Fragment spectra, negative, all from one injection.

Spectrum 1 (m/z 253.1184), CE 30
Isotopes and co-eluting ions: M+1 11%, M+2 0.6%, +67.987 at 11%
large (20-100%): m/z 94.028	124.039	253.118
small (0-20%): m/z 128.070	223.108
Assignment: C12H17N2O4-; most likely C12H18N2O4 as [M-H]-. No structure assigned. Estimated probability 1.00. Retention 444 s.
Structure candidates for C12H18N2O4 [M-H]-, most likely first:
  pyrraline, NC(CCCCn1c(C=O)ccc1CO)C(=O)O: 23%
  Pyridosine, Cc1cc(=O)c(O)cn1CCCCC(N)C(=O)O: 6%
  NC(CCCC[n+]1cc([O-])cc(CO)c1)C(=O)O: 3%
  CCCCC(Nn1c(C=O)ccc1CO)C(=O)O: 3%
  not listed: 65%
Assigned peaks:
  94.028: C5H4NO-
  124.039: C6H6NO2-
  128.070: C6H10NO2-
  253.118: C12H17N2O4- precursor

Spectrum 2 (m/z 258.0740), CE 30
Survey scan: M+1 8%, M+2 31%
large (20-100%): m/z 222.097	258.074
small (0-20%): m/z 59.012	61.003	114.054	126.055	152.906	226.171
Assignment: C8H17ClNO6-; most likely C8H17NO6 as [M+Cl]-. No structure assigned. Estimated probability 0.96. Retention 445 s.
Structure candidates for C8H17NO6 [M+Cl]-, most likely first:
  N-(1,3,4,5,6-pentahydroxyhexan-2-yl)acetamide, CC(=O)NC(CO)C(O)C(O)C(O)CO: 23%
  not listed: 77%
Assigned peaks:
  59.012: C2H3O2-
  114.054: C5H8NO2-
  126.055: C6H8NO2-
  222.097: C8H16NO6- (HCl lost)
  258.074: C8H17ClNO6- precursor

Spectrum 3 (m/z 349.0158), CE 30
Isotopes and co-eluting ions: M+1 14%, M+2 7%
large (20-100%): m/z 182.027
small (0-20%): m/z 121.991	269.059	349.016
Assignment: C11H13N2O7S2-; most likely C11H14N2O7S2 as [M-H]-. No structure assigned. Likely class: Carboxylic acids and derivatives. Estimated probability 0.99. Retention 458 s.
Structure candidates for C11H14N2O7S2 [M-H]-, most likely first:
  CC(=O)Nc1ccc(OS(=O)(=O)O)c(SCC(N)C(=O)O)c1 (in silico): 16%
  NC(CSC(Cc1ccc(OS(=O)(=O)O)cc1)=NO)C(=O)O (in silico): 3%
  not listed: 81%
Assigned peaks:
  121.991: C2H4NO3S-
  182.027: C8H8NO2S-
  349.016: C11H13N2O7S2- precursor

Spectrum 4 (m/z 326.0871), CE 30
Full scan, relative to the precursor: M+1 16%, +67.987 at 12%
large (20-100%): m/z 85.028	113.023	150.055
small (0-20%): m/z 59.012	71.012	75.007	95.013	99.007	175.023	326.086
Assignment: Level 2: Acetaminophen glucuronide | C14H17NO8 | [M-H]- | CC(=O)Nc1ccc(OC2OC(C(=O)O)C(O)C(O)C2O)cc1 No standard was run, so an isomer is possible. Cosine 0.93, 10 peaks. Retention 473 s.
Assigned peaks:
  71.012: C3H3O2-
  75.007: C2H3O3-
  85.028: C4H5O2-
  95.013: C5H3O2-
  99.007: C4H3O3-
  113.023: C5H5O3-
  150.055: C8H8NO2-
  175.023: C6H7O6-
  326.086: C14H16NO8- precursor

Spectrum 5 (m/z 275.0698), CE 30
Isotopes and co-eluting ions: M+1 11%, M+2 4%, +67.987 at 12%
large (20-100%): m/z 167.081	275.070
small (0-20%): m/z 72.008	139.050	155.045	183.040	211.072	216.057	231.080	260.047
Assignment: C10H15N2O5S-; most likely C10H16N2O5S as [M-H]-. No structure assigned. Likely class: Carboxylic acids and derivatives. Estimated probability 0.96. Retention 485 s.
Structure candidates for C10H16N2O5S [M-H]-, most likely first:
  CS(=O)CCC(NC(=O)C1CCC(=O)N1)C(=O)O (in silico): 13%
  not listed: 87%
Assigned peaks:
  139.050: C6H7N2O2-
  155.045: C6H7N2O3-
  167.081: C8H11N2O2-
  183.040: C7H7N2O4- (C3H8OS lost)
  231.080: C9H15N2O3S- (CO2 lost)
  275.070: C10H15N2O5S- precursor

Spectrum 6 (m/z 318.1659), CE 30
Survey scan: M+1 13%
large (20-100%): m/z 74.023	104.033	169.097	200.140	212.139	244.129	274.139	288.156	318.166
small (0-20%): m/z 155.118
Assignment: Composition C13H24N3O6-; not identified further. Likely class: Polypeptides. Estimated probability 1.00. Retention 488 s.
Assigned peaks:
  74.023: C2H4NO2-
  104.033: C3H6NO3-
  155.118: C8H15N2O-
  169.097: C8H13N2O2-
  212.139: C10H18N3O2-
  244.129: C10H18N3O4- (C3H6O2 lost)
  274.139: C11H20N3O5- (C2H4O lost)
  318.166: C13H24N3O6- precursor

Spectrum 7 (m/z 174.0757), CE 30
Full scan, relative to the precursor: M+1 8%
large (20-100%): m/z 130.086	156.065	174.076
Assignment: C7H12NO4-; most likely C7H13NO4 as [M-H]-. No structure assigned. Estimated probability 0.99. Retention 490 s.
Structure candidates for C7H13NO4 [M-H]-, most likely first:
  2-(dimethylamino)pentanedioic acid, CN(C)C(CCC(=O)O)C(=O)O: 28%
  2-(ethylamino)pentanedioic acid, CCNC(CCC(=O)O)C(=O)O: 10%
  not listed: 62%
Assigned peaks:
  130.086: C6H12NO2- (CO2 lost)
  156.065: C7H10NO3- (H2O lost)
  174.076: C7H12NO4- precursor

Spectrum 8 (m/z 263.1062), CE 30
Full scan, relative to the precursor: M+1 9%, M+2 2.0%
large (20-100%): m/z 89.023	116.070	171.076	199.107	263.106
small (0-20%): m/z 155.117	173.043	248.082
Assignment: C10H19N2O4S-; most likely C10H20N2O4S as [M-H]-. No structure assigned. Estimated probability 0.99. Retention 491 s.
Structure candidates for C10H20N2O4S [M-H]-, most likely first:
  CC(C)C(N)C(=O)NC(CC[S+](C)[O-])C(=O)O: 19%
  CC(C)C(NC(=O)C(N)CCS(C)=O)C(=O)O (in silico): 13%
  not listed: 68%
Assigned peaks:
  89.023: C3H5O3-
  116.070: C5H10NO2-
  155.117: C8H15N2O-
  171.076: C7H11N2O3- (C3H8OS lost)
  199.107: C9H15N2O3- (CH4OS lost)
  263.106: C10H19N2O4S- precursor

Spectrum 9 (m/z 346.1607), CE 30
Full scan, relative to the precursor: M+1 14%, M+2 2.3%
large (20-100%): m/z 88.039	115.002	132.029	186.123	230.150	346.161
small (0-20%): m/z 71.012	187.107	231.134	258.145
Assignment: Composition C14H24N3O7-; not identified further. Likely class: Polypeptides. Estimated probability 0.99. Retention 492 s.
Assigned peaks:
  71.012: C3H3O2-
  88.039: C3H6NO2-
  115.002: C4H3O4-
  132.029: C4H6NO4-
  186.123: C8H16N3O2-
  187.107: C8H15N2O3-
  231.134: C10H19N2O4-
  346.161: C14H24N3O7- precursor

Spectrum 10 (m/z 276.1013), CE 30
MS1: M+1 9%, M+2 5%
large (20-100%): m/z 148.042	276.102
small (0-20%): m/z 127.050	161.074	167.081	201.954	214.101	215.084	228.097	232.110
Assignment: Composition C10H18N3O4S-; not identified further. Likely class: Carboxylic acids and derivatives. Estimated probability 1.00. Retention 493 s.
Assigned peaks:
  127.050: C5H7N2O2-
  148.042: C5H10NO2S-
  161.074: C6H13N2OS-
  167.081: C8H11N2O2-
  214.101: C9H16N3OS- (CH2O3 lost)
  215.084: C9H15N2O2S- (CH3NO2 lost)
  228.097: C9H14N3O4- (CH4S lost)
  232.110: C9H18N3O2S- (CO2 lost)
  276.102: C10H18N3O4S- precursor

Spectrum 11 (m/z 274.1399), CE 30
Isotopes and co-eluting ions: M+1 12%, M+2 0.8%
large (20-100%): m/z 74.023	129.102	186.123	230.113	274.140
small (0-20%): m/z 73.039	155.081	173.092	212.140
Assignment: C11H20N3O5-; most likely C11H21N3O5 as [M-H]-. No structure assigned. Likely class: Carboxylic acids and derivatives. Estimated probability 0.99. Retention 494 s.
Structure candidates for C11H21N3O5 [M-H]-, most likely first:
  Gly-Val-Thr, CC(C)C(NC(=O)CN)C(=O)NC(C(=O)O)C(C)O: 50%
  not listed: 50%
Assigned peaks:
  73.039: C2H5N2O-
  74.023: C2H4NO2-
  129.102: C6H13N2O-
  155.081: C7H11N2O2-
  173.092: C7H13N2O3-
  186.123: C8H16N3O2- (C3H4O3 lost)
  230.113: C9H16N3O4- (C2H4O lost)
  274.140: C11H20N3O5- precursor

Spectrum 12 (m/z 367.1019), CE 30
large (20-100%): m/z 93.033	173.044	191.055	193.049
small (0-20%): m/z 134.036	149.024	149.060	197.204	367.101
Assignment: Composition C17H19O9-; not identified further. Likely class: Organooxygen compounds. Estimated probability 1.00. Retention 494 s.
Assigned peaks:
  93.033: C6H5O-
  149.024: C8H5O3-
  173.044: C7H9O5-
  191.055: C7H11O6-
  193.049: C10H9O4-
  367.101: C17H19O9- precursor

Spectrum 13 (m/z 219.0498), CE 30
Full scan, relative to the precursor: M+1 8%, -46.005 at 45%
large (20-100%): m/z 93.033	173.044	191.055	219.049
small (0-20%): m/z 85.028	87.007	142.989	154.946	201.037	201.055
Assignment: Composition C8H11O7-; not identified further. Estimated probability 1.00. Retention 495 s.
Assigned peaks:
  85.028: C4H5O2-
  87.007: C3H3O3-
  93.033: C6H5O-
  173.044: C7H9O5- (CH2O2 lost)
  191.055: C7H11O6- (CO lost)
  201.037: C8H9O6- (H2O lost)
  219.049: C8H11O7- precursor

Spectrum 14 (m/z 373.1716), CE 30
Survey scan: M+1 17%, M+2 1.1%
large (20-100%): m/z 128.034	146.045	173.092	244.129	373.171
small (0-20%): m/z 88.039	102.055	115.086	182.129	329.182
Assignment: Composition C15H25N4O7-; not identified further. Likely class: Polypeptides. Estimated probability 0.99. Retention 502 s.
Assigned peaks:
  88.039: C3H6NO2-
  102.055: C4H8NO2-
  115.086: C5H11N2O-
  128.034: C5H6NO3-
  146.045: C5H8NO4-
  173.092: C7H13N2O3-
  182.129: C9H16N3O-
  373.171: C15H25N4O7- precursor

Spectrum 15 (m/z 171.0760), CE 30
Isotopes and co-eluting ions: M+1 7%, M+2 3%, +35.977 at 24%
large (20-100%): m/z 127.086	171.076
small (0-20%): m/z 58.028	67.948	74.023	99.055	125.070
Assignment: Composition C7H11N2O3-; not identified further. Likely class: Carboxylic acids and derivatives. May be an in-source fragment. Estimated probability 0.92. Retention 504 s.
Assigned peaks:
  58.028: C2H4NO-
  74.023: C2H4NO2- (C5H7NO lost)
  99.055: C4H7N2O- (C3H4O2 lost)
  125.070: C6H9N2O- (CH2O2 lost)
  127.086: C6H11N2O- (CO2 lost)
  171.076: C7H11N2O3- precursor

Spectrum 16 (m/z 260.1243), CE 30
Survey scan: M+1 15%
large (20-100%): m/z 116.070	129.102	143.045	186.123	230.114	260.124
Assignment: C10H18N3O5-; most likely C10H19N3O5 as [M-H]-. No structure assigned. Estimated probability 0.99. Retention 508 s.
Structure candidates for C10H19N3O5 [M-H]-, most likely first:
  Ser-Gly-Val, CC(C)C(NC(=O)CNC(=O)C(N)CO)C(=O)O: 42%
  Gly-Ser-Val, CC(C)C(NC(=O)C(CO)NC(=O)CN)C(=O)O: 8%
  not listed: 50%
Assigned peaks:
  116.070: C5H10NO2-
  129.102: C6H13N2O-
  143.045: C5H7N2O3-
  186.123: C8H16N3O2- (C2H2O3 lost)
  260.124: C10H18N3O5- precursor

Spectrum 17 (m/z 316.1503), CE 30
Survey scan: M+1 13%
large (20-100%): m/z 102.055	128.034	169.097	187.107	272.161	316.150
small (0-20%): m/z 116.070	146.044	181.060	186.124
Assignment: Composition C13H22N3O6-; not identified further. Estimated probability 1.00. Retention 510 s.
Assigned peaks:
  102.055: C4H8NO2-
  116.070: C5H10NO2-
  128.034: C5H6NO3-
  146.044: C5H8NO4-
  169.097: C8H13N2O2-
  181.060: C8H9N2O3-
  186.124: C8H16N3O2-
  187.107: C8H15N2O3-
  272.161: C12H22N3O4- (CO2 lost)
  316.150: C13H22N3O6- precursor

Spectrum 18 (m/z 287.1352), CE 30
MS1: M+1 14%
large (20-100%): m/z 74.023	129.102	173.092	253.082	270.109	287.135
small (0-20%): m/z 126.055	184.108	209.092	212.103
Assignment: Composition C11H19N4O5-; not identified further. May be an in-source fragment. Estimated probability 1.00. Retention 512 s.
Assigned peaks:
  74.023: C2H4NO2-
  126.055: C6H8NO2-
  129.102: C6H13N2O-
  173.092: C7H13N2O3-
  184.108: C8H14N3O2-
  209.092: C10H13N2O3- (CH6N2O2 lost)
  287.135: C11H19N4O5- precursor

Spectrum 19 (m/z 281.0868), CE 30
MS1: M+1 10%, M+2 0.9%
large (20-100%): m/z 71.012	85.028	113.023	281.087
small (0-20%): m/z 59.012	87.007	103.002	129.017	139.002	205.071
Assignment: Composition C10H17O9-; not identified further. Estimated probability 1.00. Retention 512 s.
Assigned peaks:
  59.012: C2H3O2-
  71.012: C3H3O2-
  85.028: C4H5O2-
  87.007: C3H3O3-
  103.002: C3H3O4-
  113.023: C5H5O3-
  129.017: C5H5O4-
  205.071: C8H13O6- (C2H4O3 lost)
  281.087: C10H17O9- precursor

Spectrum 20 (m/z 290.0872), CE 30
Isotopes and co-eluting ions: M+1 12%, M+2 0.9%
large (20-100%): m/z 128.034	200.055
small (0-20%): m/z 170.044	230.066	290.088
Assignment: C11H16NO8-; most likely C11H17NO8 as [M-H]-. No structure assigned. Estimated probability 0.99. Retention 516 s.
Structure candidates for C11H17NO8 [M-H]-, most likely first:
  N-Fructosyl pyroglutamate, O=C(O)C1CCC(=O)N1CC1(O)OC(CO)C(O)C1O: 30%
  O=C(O)C1CCC(=O)N1CC1(O)OCC(O)C(O)C1O: 17%
  O=C(CN1C(=O)CCC1C(=O)O)C(O)C(O)C(O)CO: 5%
  not listed: 48%
Assigned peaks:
  128.034: C5H6NO3-
  170.044: C7H8NO4-
  200.055: C8H10NO5- (C3H6O3 lost)
  230.066: C9H12NO6- (C2H4O2 lost)
  290.088: C11H16NO8- precursor

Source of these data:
Organism: Homo sapiens
Acquired on: Thermo Q Exactive Plus Orbitrap
Study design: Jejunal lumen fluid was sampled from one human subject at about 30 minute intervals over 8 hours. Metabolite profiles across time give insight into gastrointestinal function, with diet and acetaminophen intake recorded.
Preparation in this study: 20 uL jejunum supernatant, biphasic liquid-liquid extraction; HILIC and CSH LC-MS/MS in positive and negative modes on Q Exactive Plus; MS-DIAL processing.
Run details: time: time point 10; material: jejunum lumen supernatant; method: HILIC, negative mode; factor: Time point 10
Data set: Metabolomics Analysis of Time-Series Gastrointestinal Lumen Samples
